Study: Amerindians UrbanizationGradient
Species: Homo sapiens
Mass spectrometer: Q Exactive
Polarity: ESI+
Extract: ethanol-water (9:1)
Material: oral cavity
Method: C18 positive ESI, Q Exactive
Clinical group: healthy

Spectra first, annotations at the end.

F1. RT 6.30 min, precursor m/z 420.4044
57.0704 23 C4H9+
69.0702 5 C5H9+
71.0859 19 C5H11+
83.0858 4
85.1014 15 C6H13+
89.0599 100
95.0857 5 C7H11+
97.1013 5 C7H13+
107.0704 6 C4H11O3+
133.0859 25
151.0966 60 C6H15O4+
191.1798 4 C14H23+
217.1588 10
403.3795 10 C24H51O4+ (NH3 lost)
F2. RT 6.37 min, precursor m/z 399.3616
57.0704 13 C4H9+
67.0547 10 C5H7+
69.0702 11 C5H9+
71.0858 14 C5H11+
81.0701 49 C6H9+
83.0858 10 C6H11+
93.0700 13 C7H9+
95.0855 24 C7H11+
107.0856 16 C8H11+
109.1014 12 C8H13+
121.1016 14
135.1166 18 C10H15+
149.1321 15 C11H17+
399.3623 100 C28H47O+ (precursor)
F3. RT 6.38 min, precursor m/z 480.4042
69.0338 5 C4H5O+
81.0701 9 C6H9+
93.0700 9 C7H9+
97.0285 8 C5H5O2+
105.0700 6 C8H9+
107.0856 19 C8H11+
111.0441 100 C6H7O2+
121.1013 4
133.1012 40
135.1167 6 C10H15+
143.0855 6 C11H11+
151.1118 6 C10H15O+
161.0962 54 C11H13O+
179.1068 63 C11H15O2+
F4. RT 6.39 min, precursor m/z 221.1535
69.0703 23 C5H9+
81.0701 59 C6H9+
107.0855 21 C8H11+
109.0649 59 C7H9O+
111.0441 31 C6H7O2+
119.0856 20 C9H11+
121.1012 33
135.1168 19 C10H15+ (C4H6O2 lost)
145.1014 54 C11H13+ (C3H8O2 lost)
151.0759 27 C9H11O2+ (C5H10 lost)
161.1328 29 C12H17+ (C2H4O2 lost)
163.1117 100 C11H15O+ (C3H6O lost)
179.1432 26 C12H19O+ (C2H2O lost)
221.1541 29 C14H21O2+ (precursor)
F5. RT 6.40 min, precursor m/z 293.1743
81.0701 55 C6H9+
83.0493 70 C5H7O+
99.0441 73 C5H7O2+
109.0649 61 C7H9O+
109.1014 24 C8H13+
123.0805 42
137.0961 46 C9H13O+
149.0963 24
151.1120 57 C10H15O+
165.0910 48 C10H13O2+
183.1017 100 C10H15O3+
195.1016 42 C11H15O3+ (C6H10O lost)
229.1073 40
293.1747 24 C17H25O4+ (precursor)
F6. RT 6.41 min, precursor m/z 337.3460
55.0547 2 C4H7+
57.0704 13 C4H9+
67.0547 7 C5H7+
69.0703 5 C5H9+
71.0495 18 C4H7O+
71.0858 11 C5H11+
81.0701 14 C6H9+
83.0856 9 C6H11+
85.1013 7 C6H13+
95.0855 17 C7H11+
97.1014 9 C7H13+
109.1012 10 C8H13+
123.1170 4 C9H15+
337.3464 100 C23H45O+ (precursor)
F7. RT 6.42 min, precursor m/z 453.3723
81.0701 59 C6H9+
95.0856 86 C7H11+
109.1013 48 C8H13+
121.1012 17
123.1169 43 C9H15+
137.1325 100 C10H17+
149.1326 17 C11H17+
175.1481 16 C13H19+
201.1638 19 C15H21+
203.1796 31 C15H23+
213.1638 21 C16H21+
215.1798 24 C16H23+
243.2106 32 C18H27+
393.3520 63 C29H45+ (C2H4O2 lost)
F8. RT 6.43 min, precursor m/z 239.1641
57.0704 58 C4H9+
81.0701 100 C6H9+
83.0494 25 C5H7O+
95.0492 59 C6H7O+
97.0649 43 C6H9O+
119.0856 32 C9H11+
121.1013 22
135.1168 29 C10H15+
139.0754 57 C8H11O2+
145.1012 59 C11H13+ (C3H10O3 lost)
163.1118 61 C11H15O+ (C3H8O2 lost)
179.1430 47 C12H19O+ (C2H4O2 lost)
181.1224 62 C11H17O2+ (C3H6O lost)
221.1537 66 C14H21O2+ (H2O lost)
F9. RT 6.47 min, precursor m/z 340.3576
57.0705 1 C4H9+
71.0859 1 C5H11+
74.0968 11 C4H12N+
85.1012 1 C6H13+
340.3579 100 C22H46NO+ (precursor)
F10. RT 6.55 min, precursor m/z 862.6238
81.0700 4
82.0654 2 C5H8N+
93.0702 2 C7H9+
95.0856 3 C7H11+
107.0859 2
109.1011 2
121.1011 2
252.2686 10 C17H34N+
256.2621 2
264.2685 100 C18H34N+
265.2722 6
282.2789 11 C18H36NO+
502.4974 3 C34H64NO+
520.5092 10 C34H66NO2+
F11. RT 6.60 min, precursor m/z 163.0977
54.0344 54 C3H4N+
80.0372 8
81.0450 50 C4H5N2+ (C4H6N2 lost)
82.0527 34
95.0605 10 C5H7N2+ (C3H4N2 lost)
97.0759 10 C5H9N2+ (C3H2N2 lost)
120.0557 5 C6H6N3+ (C2H5N lost)
121.0642 17 C6H7N3+•
122.0714 100 C6H8N3+ (C2H3N lost)
123.0794 31
136.0870 35 C7H10N3+ (HCN lost)
140.0821 19
145.1014 2
163.0981 78 C8H11N4+ (precursor)
F12. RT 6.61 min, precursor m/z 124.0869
54.0344 10 C3H4N+ (C3H6N2 lost)
56.0500 7 C3H6N+ (C3H4N2 lost)
68.0499 3 C4H6N+ (C2H4N2 lost)
80.0495 1
81.0449 58 C4H5N2+ (C2H5N lost)
82.0527 57
83.0560 6
83.0605 34 C4H7N2+ (C2H3N lost)
84.0444 1
95.0604 5 C5H7N2+ (CH3N lost)
96.0683 5
97.0763 2 C5H9N2+ (HCN lost)
107.0604 2
124.0870 100 C6H10N3+ (precursor)

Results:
F1 (420.4044): Likely formula C24H50O4 ([M+NH4]+, ion C24H54NO4+).
Candidates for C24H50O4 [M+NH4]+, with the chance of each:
2-[2-(2-octadecoxyethoxy)ethoxy]ethanol, CCCCCCCCCCCCCCCCCCOCCOCCOCCO 0.46
CC(C)CCCCCCCCCCCCCCCOCCOCCOCCO (in silico) 0.06
other 0.48
F2 (399.3616): Ion formula C28H47O+; adduct and structure open.
F3 (480.4042): Likely formula C29H50O4 ([M+NH4]+, ion C29H54NO4+). Confidence 0.98.
F4 (221.1535): Ion formula C14H21O2+; adduct and structure open. May be an in-source fragment of F8.
F5 (293.1743): Ion formula C17H25O4+; adduct and structure open.
F6 (337.3460): Ion formula C23H45O+; adduct and structure open. Confidence 0.94.
Candidates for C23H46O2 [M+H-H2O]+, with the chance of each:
6-Hydroxy-4-tricosanone, CCCCCCCCCCCCCCCCCC(O)CC(=O)CCC 0.11
CCCCCCCCCCCCCCCCCCCC(=O)CCCO (in silico) 0.04
other 0.85
F7 (453.3723): Ion formula C31H49O2+; adduct and structure open.
F8 (239.1641): Ion formula C14H23O3+; adduct and structure open.
F9 (340.3576): Likely formula C22H45NO ([M+H]+, ion C22H46NO+).
Candidates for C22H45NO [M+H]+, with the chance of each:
N,N-diethyloctadecanamide, CCCCCCCCCCCCCCCCCC(=O)N(CC)CC 0.49
other 0.51
F10 (862.6238): C46H87NO13, [M+H]+: Hex2Cer 18:1;O2/16:0 or an isomer (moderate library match). Double-bond positions are not determined.
F11 (163.0977): Ion formula C8H11N4+; adduct and structure open.
F12 (124.0869): Ion formula C6H10N3+; adduct and structure open. Confidence 1.00.
